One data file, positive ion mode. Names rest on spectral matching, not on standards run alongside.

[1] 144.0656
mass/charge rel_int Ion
74.0607 4
84.0449 100 C4H6NO+ (C2H4O2 lost)
98.0321 7
98.0604 5 C5H8NO+ (CH2O2 lost)
102.0553 8 C4H8NO2+ (C2H2O lost)
116.0708 5 C5H10NO2+ (CO lost)
126.0268 17
130.0499 10 C5H8NO3+ (CH2 lost)
144.0655 26 C6H10NO3+ precursor
Annotation: Ion formula C6H10NO3+; adduct and structure open. (p = 0.99). Eluted at 163 s.

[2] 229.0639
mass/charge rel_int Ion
70.0658 15 C4H8N+
86.0064 5 C3H4NS+
88.0221 4 C3H6NS+
98.0605 5 C5H8NO+
104.0169 4 C3H6NOS+
114.0011 3
137.0710 18 C7H9N2O+ (C2H4O2S lost)
139.0866 4 C7H11N2O+ (C2H2O2S lost)
158.9638 6
166.0863 3
167.0815 4
183.0587 100 C8H11N2OS+ (CH2O2 lost)
211.0537 9 C9H11N2O2S+ (H2O lost)
229.0649 12 C9H13N2O3S+ precursor
Annotation: Ion formula C9H13N2O3S+; adduct and structure open. (p = 0.95). Eluted at 190 s.

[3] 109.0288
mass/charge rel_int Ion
79.0549 12
81.0341 100 C5H5O+ (CO lost)
81.0704 18
91.0547 3
94.0418 3
109.0287 29 C6H5O2+ precursor
Annotation: Ion formula C6H5O2+; adduct and structure open. May be an in-source fragment. (p = 1.00). Eluted at 254 s.

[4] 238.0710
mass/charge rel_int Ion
81.0341 19 C5H5O+
84.0450 19 C4H6NO+
97.0289 27 C5H5O2+
106.0655 94 C7H8N+
109.0288 48 C6H5O2+
128.0706 20
135.0440 24 C8H7O2+
147.0633 29
152.9888 19
154.0499 26 C7H8NO3+ (C4H4O2 lost)
164.0704 36 C9H10NO2+ (C2H2O3 lost)
174.0760 55
192.0654 100 C10H10NO3+ (CH2O2 lost)
238.0713 54 C11H12NO5+ precursor
Annotation: Likely formula C11H11NO5 ([M+H]+, ion C11H12NO5+). (p = 0.72). Eluted at 206 s.

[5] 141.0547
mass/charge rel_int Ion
71.0498 6 C4H7O+ (C3H2O2 lost)
73.0291 4 C3H5O2+ (C4H4O lost)
81.0341 15 C5H5O+ (C2H4O2 lost)
83.0497 100 C5H7O+ (C2H2O2 lost)
85.0289 4 C4H5O2+ (C3H4O lost)
95.0496 31 C6H7O+ (CH2O2 lost)
99.0445 8 C5H7O2+ (C2H2O lost)
109.0287 14 C6H5O2+ (CH4O lost)
111.0444 18 C6H7O2+ (CH2O lost)
112.0397 5
113.0431 21
113.0600 74 C6H9O2+ (CO lost)
123.0443 23 C7H7O2+ (H2O lost)
141.0545 26 C7H9O3+ precursor
Annotation: Ion formula C7H9O3+; adduct and structure open. (p = 0.99). Eluted at 129 s.

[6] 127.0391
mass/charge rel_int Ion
71.0498 4
79.0549 2
81.0341 51 C5H5O+ (CH2O2 lost)
81.0704 5
85.0514 6
91.0547 8
96.0085 7
99.0445 5 C5H7O2+ (CO lost)
109.0287 100 C6H5O2+ (H2O lost)
109.0651 3
110.0240 7
127.0390 37 C6H7O3+ precursor
Annotation: Ion formula C6H7O3+; adduct and structure open. (p = 1.00). Eluted at 209 s.

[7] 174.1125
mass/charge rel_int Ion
72.0451 12 C3H6NO+
84.0450 16 C4H6NO+ (C4H10O2 lost)
86.0606 77 C4H8NO+ (C4H8O2 lost)
86.0970 24 C5H12N+ (C3H4O3 lost)
100.0762 50 C5H10NO+ (C3H6O2 lost)
100.1125 14 C6H14N+ (C2H2O3 lost)
114.0553 76 C5H8NO2+ (C3H8O lost)
128.0708 41 C6H10NO2+ (C2H6O lost)
128.1072 100 C7H14NO+ (CH2O2 lost)
132.0657 16 C5H10NO3+ (C3H6 lost)
132.0854 17
146.0600 15
156.0657 21
174.1126 16 C8H16NO3+ precursor
Annotation: Likely formula C8H15NO3 ([M+H]+, ion C8H16NO3+). (p = 1.00). Eluted at 159 s.
Candidates for C8H15NO3 [M+H]+, with the chance of each: N-acetyl-l-leucine, CC(=O)NC(CC(C)C)C(=O)O: 0.16; CC(=O)CC(C)NC(C)C(=O)O: 0.07; not listed: 0.77

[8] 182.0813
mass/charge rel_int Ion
91.0547 23 C7H7+ (C2H5NO3 lost)
95.0496 11 C6H7O+ (C3H5NO2 lost)
119.0493 40 C8H7O+ (CH5NO2 lost)
123.0442 49 C7H7O2+ (C2H5NO lost)
136.0757 100 C8H10NO+ (CH2O2 lost)
147.0440 22 C9H7O2+ (H2O + NH3 lost)
165.0546 31 C9H9O3+ (NH3 lost)
182.0806 3 C9H12NO3+ precursor
Annotation: C9H11NO3, seen as [M+H]+. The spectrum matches Tyrosine, NC(Cc1ccc(O)cc1)C(=O)O (MSI level 2). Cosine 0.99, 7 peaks. Eluted at 118 s.

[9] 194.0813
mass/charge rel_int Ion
91.0548 18 C7H7+
112.0761 4
119.0495 11 C8H7O+ (C2H5NO2 lost)
122.0604 2
123.1171 3
136.0757 2
137.0599 100 C8H9O2+ (C2H3NO lost)
150.0542 2
150.0914 2
151.1482 3
154.0863 8
172.9525 2
178.0859 3
Annotation: Ion formula C10H12NO3+; adduct and structure open. (p = 0.99). Eluted at 210 s.

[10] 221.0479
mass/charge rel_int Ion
71.0499 5 C4H7O+
81.0341 31 C5H5O+
83.0497 16 C5H7O+
95.0496 5 C6H7O+
97.0289 5 C5H5O2+
99.0445 11 C5H7O2+
111.0444 100 C6H7O2+
115.0392 7 C5H7O3+
127.0391 14 C6H7O3+ (C2H6O2S lost)
139.0390 35 C7H7O3+ (CH6O2S lost)
141.0546 6 C7H9O3+ (CH4O2S lost)
157.0496 21 C7H9O4+ (CH4OS lost)
203.0372 24 C8H11O4S+ (H2O lost)
221.0478 44 C8H13O5S+ precursor
Annotation: Tentative composition C8H13O5S+. (p = 0.89). Eluted at 125 s.

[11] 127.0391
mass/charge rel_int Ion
71.0498 3
79.0548 2
81.0340 51 C5H5O+ (CH2O2 lost)
81.0704 6
85.0514 5
91.0547 19
95.0132 4 C5H3O2+ (CH4O lost)
99.0445 3
109.0287 100 C6H5O2+ (H2O lost)
109.0650 4
127.0391 37 C6H7O3+ precursor
Annotation: Ion formula C6H7O3+; adduct and structure open. (p = 1.00). Eluted at 161 s.

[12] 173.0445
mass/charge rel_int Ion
95.0496 3
97.0289 2
99.0081 41 C4H3O3+ (C3H6O2 lost)
113.0237 4 C5H5O3+ (C2H4O2 lost)
117.0185 5 C4H5O4+ (C3H4O lost)
127.0392 100 C6H7O3+ (CH2O2 lost)
155.0340 18 C7H7O4+ (H2O lost)
Annotation: Likely formula C7H8O5 ([M+H]+, ion C7H9O5+). (p = 0.75). Eluted at 236 s.

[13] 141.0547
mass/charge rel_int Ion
71.0498 38 C4H7O+ (C3H2O2 lost)
79.0219 19
79.0548 32 C6H7+ (CH2O3 lost)
81.0341 2
83.0133 5 C4H3O2+ (C3H6O lost)
83.0497 16 C5H7O+ (C2H2O2 lost)
95.0496 9 C6H7O+ (CH2O2 lost)
97.0288 100 C5H5O2+ (C2H4O lost)
97.0652 48 C6H9O+ (CO2 lost)
98.0604 4
107.0495 4
113.0600 39 C6H9O2+ (CO lost)
125.0235 55 C6H5O3+ (CH4 lost)
125.0598 12
Annotation: Ion formula C7H9O3+; adduct and structure open. (p = 0.98). Eluted at 130 s.

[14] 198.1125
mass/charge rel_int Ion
70.0658 9 C4H8N+
83.0861 3 C6H11+
86.0606 5 C4H8NO+
87.0446 19 C4H7O2+
95.0496 18 C6H7O+
101.0601 3 C5H9O2+ (C5H7NO lost)
112.0760 55 C6H10NO+ (C4H6O2 lost)
137.0959 3 C9H13O+ (CH3NO2 lost)
138.0548 3 C7H8NO2+ (C3H8O lost)
152.0704 2 C8H10NO2+ (C2H6O lost)
156.1747 3
180.0673 3
180.1019 49 C10H14NO2+ (H2O lost)
198.1126 100 C10H16NO3+ precursor
Annotation: Likely formula C10H15NO3 ([M+H]+, ion C10H16NO3+). (p = 0.91). Eluted at 155 s.
Candidates for C10H15NO3 [M+H]+, with the chance of each: C#CCCCC(=O)NCCCC(=O)O (in silico): 0.24; not listed: 0.76

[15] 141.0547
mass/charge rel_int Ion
71.0498 6 C4H7O+ (C3H2O2 lost)
79.0548 7 C6H7+ (CH2O3 lost)
81.0341 100 C5H5O+ (C2H4O2 lost)
81.0704 16
85.0289 11 C4H5O2+ (C3H4O lost)
95.0496 7 C6H7O+ (CH2O2 lost)
109.0287 32 C6H5O2+ (CH4O lost)
109.0651 5
113.0236 6 C5H5O3+ (C2H4 lost)
113.0600 18 C6H9O2+ (CO lost)
123.0443 4 C7H7O2+ (H2O lost)
123.0806 7
127.0391 12 C6H7O3+ (CH2 lost)
141.0547 10 C7H9O3+ precursor
Annotation: Ion formula C7H9O3+; adduct and structure open. (p = 1.00). Eluted at 169 s.

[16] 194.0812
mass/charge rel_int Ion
91.0548 16 C7H7+
112.0760 3
119.0494 12 C8H7O+ (C2H5NO2 lost)
122.0603 2
123.1171 3
137.0598 100 C8H9O2+ (C2H3NO lost)
150.0545 3
154.0863 9
154.9417 4
172.9523 15
178.0497 2
178.0860 3
190.9631 5
Annotation: Ion formula C10H12NO3+; adduct and structure open. (p = 0.99). Eluted at 221 s.

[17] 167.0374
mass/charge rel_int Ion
85.0112 2
89.0061 48 C3H5OS+ (C2H6O3 lost)
90.0139 26
107.0164 100 C3H7O2S+ (C2H4O2 lost)
120.9956 4
121.0843 13
131.0162 3
149.0267 76 C5H9O3S+ (H2O lost)
167.0371 5 C5H11O4S+ precursor
Annotation: Likely formula C5H10O4S ([M+H]+, ion C5H11O4S+). (p = 0.87). Eluted at 215 s.

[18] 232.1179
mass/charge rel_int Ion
84.0814 61 C5H10N+
110.0968 61 C7H12N+
112.1124 13 C7H14N+
128.1072 93 C7H14NO+
137.0598 13 C8H9O2+ (C2H9NO3 lost)
138.0914 12 C8H12NO+ (C2H6O4 lost)
146.9460 14
155.0702 11 C8H11O3+ (C2H7NO2 lost)
156.1020 51 C8H14NO2+ (C2H4O3 lost)
169.0859 17 C9H13O3+ (CH5NO2 lost)
183.0652 9 C9H11O4+ (CH7NO lost)
186.1125 9 C9H16NO3+ (CH2O2 lost)
214.1074 100 C10H16NO4+ (H2O lost)
232.1179 96 C10H18NO5+ precursor
Annotation: Likely formula C10H17NO5 ([M+H]+, ion C10H18NO5+). (p = 0.84). Eluted at 110 s.

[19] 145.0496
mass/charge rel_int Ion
71.0498 26 C4H7O+ (C2H2O3 lost)
79.0548 6
81.0341 11 C5H5O+ (CH2O2 + H2O lost)
81.0704 19
83.0133 2
83.0497 4
84.0449 6
85.0289 12 C4H5O2+ (C2H4O2 lost)
85.0482 11
99.0445 100 C5H7O2+ (CH2O2 lost)
109.0651 23
127.0391 19 C6H7O3+ (H2O lost)
145.0491 13 C6H9O4+ precursor
Annotation: Ion formula C6H9O4+; adduct and structure open. (p = 1.00). Eluted at 171 s.

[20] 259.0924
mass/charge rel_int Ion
84.0450 100 C4H6NO+
85.0483 59
86.0970 38 C5H12N+
102.0554 22 C4H8NO2+
130.0500 31 C5H8NO3+
131.0535 26
147.0764 32 C5H11N2O3+
148.0604 11 C5H10NO4+
149.0641 10
172.0869 21
183.1129 7
200.0818 13
232.1081 15
242.0848 22
Annotation: Ion formula C10H15N2O6+; adduct and structure open. (p = 0.93). Eluted at 230 s.

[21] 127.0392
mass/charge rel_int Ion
71.0498 5 C4H7O+ (C2O2 lost)
81.0341 55 C5H5O+ (CH2O2 lost)
81.0704 2
85.0514 8
91.0547 6
99.0081 73 C4H3O3+ (C2H4 lost)
99.0444 5 C5H7O2+ (CO lost)
109.0287 100 C6H5O2+ (H2O lost)
110.0240 5
117.0185 7
127.0390 45 C6H7O3+ precursor
Annotation: Ion formula C6H7O3+; adduct and structure open. (p = 1.00). Eluted at 245 s.

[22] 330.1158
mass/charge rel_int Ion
83.0109 14 C2H4NaO2+
96.0448 2
109.0286 2
113.0212 15 C3H6NaO3+
126.0552 2
138.0549 13 C7H8NO2+
144.0658 2
148.0368 5 C6H7NNaO2+
208.0580 61 C8H11NNaO4+
226.0685 12 C8H13NNaO5+
240.0842 3 C9H15NNaO5+ (C3H6O3 lost)
258.0948 21 C9H17NNaO6+ (C3H4O2 lost)
298.0895 53 C11H17NNaO7+ (CH4O lost)
330.1158 100 C12H21NNaO8+ precursor
Annotation: Likely formula C12H21NO8 ([M+Na]+, ion C12H21NNaO8+). (p = 0.98). Eluted at 173 s.
Candidates for C12H21NO8 [M+Na]+, with the chance of each: COC1OC(CO)C(O)C(OC(C)C(=O)O)C1NC(C)=O: 0.49; not listed: 0.51

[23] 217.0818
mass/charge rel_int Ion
71.0499 28 C4H7O+
72.0815 26 C4H10N+
73.0848 16
81.0341 10 C5H5O+
84.0450 12 C4H6NO+
85.0482 10
86.0606 11 C4H8NO+
99.0445 25 C5H7O2+
106.0503 16 C3H8NO3+
107.0536 10
109.0287 10 C6H5O2+
113.0600 25 C6H9O2+
127.0392 18 C6H7O3+ (C2H6N2O2 lost)
159.0653 100 C7H11O4+ (CH2N2O lost)
Annotation: Ion formula C8H13N2O5+; adduct and structure open. (p = 1.00). Eluted at 148 s.

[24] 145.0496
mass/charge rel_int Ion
71.0498 27 C4H7O+ (C2H2O3 lost)
81.0341 9 C5H5O+ (CH2O2 + H2O lost)
85.0289 4
99.0444 100 C5H7O2+ (CH2O2 lost)
127.0391 18 C6H7O3+ (H2O lost)
145.0497 15 C6H9O4+ precursor
Annotation: Ion formula C6H9O4+; adduct and structure open. (p = 1.00). Eluted at 195 s.

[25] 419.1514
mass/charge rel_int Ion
88.0763 5 C4H10NO+
123.0113 3
125.0071 2
210.0796 100 C7H16NO4S+
211.0827 13
212.0744 74 C10H14NO2S+
Annotation: Ion formula C14H31N2O8S2+; adduct and structure open. (p = 0.97). Eluted at 76 s.

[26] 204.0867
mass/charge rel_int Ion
84.0450 5 C4H6NO+
86.0606 76 C4H8NO+
87.0446 19 C4H7O2+
98.0605 10 C5H8NO+
100.0397 5 C4H6NO2+
101.0237 7 C4H5O3+
102.0553 3
112.0396 4
126.0551 6 C6H8NO2+ (C2H6O3 lost)
138.0550 8 C7H8NO2+ (CH6O3 lost)
140.0706 100 C7H10NO2+ (CH2O2 + H2O lost)
158.1175 18
168.0655 33 C8H10NO3+ (2 H2O lost)
186.0761 19 C8H12NO4+ (H2O lost)
Annotation: Likely formula C8H13NO5 ([M+H]+, ion C8H14NO5+). Class: Carboxylic acids and derivatives. (p = 0.98). Eluted at 228 s.
Candidates for C8H13NO5 [M+H]+, with the chance of each: 4-(3-carboxypropylamino)-4-oxobutanoic acid, O=C(O)CCCNC(=O)CCC(=O)O (in silico): 0.11; not listed: 0.89

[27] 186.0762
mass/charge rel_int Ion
84.0450 9 C4H6NO+
85.0290 47 C4H5O2+
86.0606 26 C4H8NO+
86.0971 8 C5H12N+ (C3O4 lost)
96.0449 15 C5H6NO+ (C3H6O3 lost)
102.0553 7 C4H8NO2+ (C4H4O2 lost)
114.0553 38 C5H8NO2+ (C3H4O2 lost)
124.0395 34 C6H6NO2+ (C2H6O2 lost)
128.0709 14 C6H10NO2+ (C2H2O2 lost)
142.0500 100 C6H8NO3+ (C2H4O lost)
142.0862 7 C7H12NO2+ (CO2 lost)
146.0811 8
170.0449 17 C7H8NO4+ (CH4 lost)
170.0815 12
Annotation: Ion formula C8H12NO4+; adduct and structure open. (p = 0.99) Co-elutes with scan 26, which gives this ion as a fragment: possibly formed in the source. Eluted at 226 s.

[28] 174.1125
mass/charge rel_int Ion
72.0451 9 C3H6NO+
84.0450 8 C4H6NO+ (C4H10O2 lost)
84.0814 11 C5H10N+ (C3H6O3 lost)
86.0970 24 C5H12N+ (C3H4O3 lost)
98.0969 14 C6H12N+ (C2H4O3 lost)
99.0445 15 C5H7O2+ (C3H9NO lost)
100.0761 60 C5H10NO+ (C3H6O2 lost)
100.1125 14 C6H14N+ (C2H2O3 lost)
114.0551 10 C5H8NO2+ (C3H8O lost)
128.1072 100 C7H14NO+ (CH2O2 lost)
146.0601 15
150.9735 13
156.1019 14 C8H14NO2+ (H2O lost)
174.1127 79 C8H16NO3+ precursor
Annotation: Likely formula C8H15NO3 ([M+H]+, ion C8H16NO3+). (p = 0.93). Eluted at 127 s.

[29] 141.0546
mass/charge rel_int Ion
71.0498 12 C4H7O+ (C3H2O2 lost)
79.0219 9
79.0548 63 C6H7+ (CH2O3 lost)
81.0705 14
83.0133 29 C4H3O2+ (C3H6O lost)
83.0497 16 C5H7O+ (C2H2O2 lost)
95.0496 11 C6H7O+ (CH2O2 lost)
97.0289 76 C5H5O2+ (C2H4O lost)
97.0652 69 C6H9O+ (CO2 lost)
97.0760 19
107.0495 23
108.0573 18
125.0235 100 C6H5O3+ (CH4 lost)
125.0598 51
Annotation: Ion formula C7H9O3+; adduct and structure open. (p = 0.98). Eluted at 229 s.

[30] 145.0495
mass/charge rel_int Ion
71.0498 26 C4H7O+ (C2H2O3 lost)
79.0548 2
81.0341 10 C5H5O+ (CH2O2 + H2O lost)
81.0705 7
83.0498 14 C5H7O+ (CH2O3 lost)
84.0450 4
85.0290 31 C4H5O2+ (C2H4O2 lost)
85.0482 7
99.0445 100 C5H7O2+ (CH2O2 lost)
109.0652 8
127.0392 19 C6H7O3+ (H2O lost)
145.0501 24 C6H9O4+ precursor
Annotation: Ion formula C6H9O4+; adduct and structure open. (p = 1.00). Eluted at 220 s.

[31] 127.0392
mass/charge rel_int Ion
71.0498 2
81.0341 56 C5H5O+ (CH2O2 lost)
81.0704 3
85.0514 6
91.0547 18
95.0133 2
99.0445 3
109.0287 100 C6H5O2+ (H2O lost)
109.0652 3
127.0392 35 C6H7O3+ precursor
Annotation: Ion formula C6H7O3+; adduct and structure open. (p = 1.00). Eluted at 136 s.

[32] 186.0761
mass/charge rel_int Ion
82.0657 9 C5H8N+
84.0450 18 C4H6NO+
85.0290 14 C4H5O2+
96.0448 27 C5H6NO+ (C3H6O3 lost)
98.0605 18 C5H8NO+ (C3H4O3 lost)
109.0287 9 C6H5O2+ (C2H7NO2 lost)
112.0760 11 C6H10NO+ (C2H2O3 lost)
114.0552 25 C5H8NO2+ (C3H4O2 lost)
126.0551 42 C6H8NO2+ (C2H4O2 lost)
138.0550 100 C7H8NO2+ (CH4O2 lost)
140.0706 18 C7H10NO2+ (CH2O2 lost)
144.0656 33 C6H10NO3+ (C2H2O lost)
168.0654 16 C8H10NO3+ (H2O lost)
186.0773 17 C8H12NO4+ precursor
Annotation: Ion formula C8H12NO4+; adduct and structure open. (p = 1.00). Eluted at 197 s.

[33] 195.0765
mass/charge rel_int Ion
70.0658 12 C4H8N+
78.9677 4
106.9988 16
118.0324 6
125.0712 100 C6H9N2O+ (C3H2O2 lost)
147.0587 8
153.0659 14 C7H9N2O2+ (C2H2O lost)
195.0768 31 C9H11N2O3+ precursor
Annotation: Ion formula C9H11N2O3+; adduct and structure open. (p = 1.00). Eluted at 244 s.

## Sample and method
Source given for the study: Streptomyces
Instrument: Q Exactive
Study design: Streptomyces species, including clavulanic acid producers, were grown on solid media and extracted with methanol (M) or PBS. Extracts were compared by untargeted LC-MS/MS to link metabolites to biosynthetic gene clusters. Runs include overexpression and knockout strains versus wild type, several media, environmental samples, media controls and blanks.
Genotype: wild type
Extract: methanol
Project: Comparative genomics metabolomics analysis of Streptomyces species
